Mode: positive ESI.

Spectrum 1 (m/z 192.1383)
main peaks (above 10% of base peak): 119.0487 [C8H7O+ loss of C4H11N]	192.1377 [precursor]
other peaks (below 10%): 91.0549 [C7H7+]	107.0892	109.0691	113.0685	120.0527	125.0292	129.1257	138.1140	149.0579	157.0303	172.0277	189.1662
Assignment: Composition C12H18NO+; not identified further. Class: Benzene and substituted derivatives. tR 262 s.

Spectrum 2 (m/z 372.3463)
main peaks (above 10% of base peak): 283.2623 [C18H35O2+ loss of C4H11NO]	285.2705	372.3475 [precursor]
other peaks (below 10%): 102.0580	135.1189	163.1090	173.1139	223.2415 [C16H31+]	232.1230	284.2680	331.2008	338.1908	351.2079	357.2428
Assignment: Composition C22H46NO3+; not identified further. tR 390 s.

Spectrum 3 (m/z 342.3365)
main peaks (above 10% of base peak): 137.0599	226.1349	277.2096	294.3160 [C20H40N+ loss of CH4O2]	295.3178	306.3144 [C21H40N+ loss of 2 H2O]	324.3255 [C21H42NO+ loss of H2O]	325.3347
other peaks (below 10%): 121.0971	149.1319 [C11H17+]	233.2328	295.2343	307.2304	338.6918
Assignment: Composition C21H44NO2+; not identified further. tR 396 s.

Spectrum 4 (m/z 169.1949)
main peaks (above 10% of base peak): 85.0999 [C6H13+ loss of C6H12]	99.0637	106.9636	113.1381	115.9529	127.1475 [C9H19+ loss of C3H6]
Assignment: Composition C12H25+; not identified further. tR 404 s.

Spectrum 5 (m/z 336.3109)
main peaks (above 10% of base peak): 89.0595	133.0860	151.0968 [C6H15O4+]	319.2845 [C18H39O4+ loss of NH3]	320.2874
other peaks (below 10%): 107.0705 [C4H11O3+]	111.1189	152.1018	169.1963	169.8598	308.3463	320.3357	321.2855	336.3122 [precursor]
Assignment: Composition C18H42NO4+; not identified further. Another ion of the same compound would help confirm this. tR 416 s.

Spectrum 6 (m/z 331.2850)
main peaks (above 10% of base peak): 83.0877	95.0854 [C7H11+]	97.1016 [C7H13+]	149.0592	151.1474 [C11H19+]	239.2359 [C16H31O+ loss of C3H8O3]	251.9243	257.2449	313.1648	313.2734 [C19H37O3+ loss of H2O]	314.2776
other peaks (below 10%): 123.1157 [C9H15+]	221.2278 [C16H29+]	240.2453
Assignment: C19H38O4, [M+H]+: MG 16:0 or an isomer (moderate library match). The spectrum does not separate it from Ceratodictyol. tR 443 s.

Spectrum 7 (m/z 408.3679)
main peaks (above 10% of base peak): 133.0872	195.1237 [C8H19O5+]	391.3427 [C22H47O5+ loss of NH3]	392.3448
other peaks (below 10%): 89.0594	90.0654	107.0689 [C4H11O3+]	151.1352	177.1146	241.2488	263.2405	285.2758	391.3969	393.3501
Assignment: C22H50NO5+; most likely C22H46O5 as [M+NH4]+. No structure assigned. tR 458 s.
Structure candidates for C22H46O5 [M+NH4]+, most likely first: 2-[2-[2-(2-tetradecoxyethoxy)ethoxy]ethoxy]ethanol, CCCCCCCCCCCCCCOCCOCCOCCOCCO, p=0.45 | CCCCCCCCCCC(C)CCOCCOCCOCCOCCO (in silico), p=0.03 | other, p=0.52

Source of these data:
Organism listed for the study: Homo sapiens
Acquired on: maXis
Study design: Skin swabs from people with psoriasis and healthy volunteers were sampled at several body sites (leg, arm, back, hand) to map skin molecules. The design compares psoriasis with healthy skin and includes swab blanks, buffer blanks and QC mixes.
Preparation in this study: Skin swabs extracted and analysed by untargeted LC-MS/MS on a maXis QTOF instrument.
Title: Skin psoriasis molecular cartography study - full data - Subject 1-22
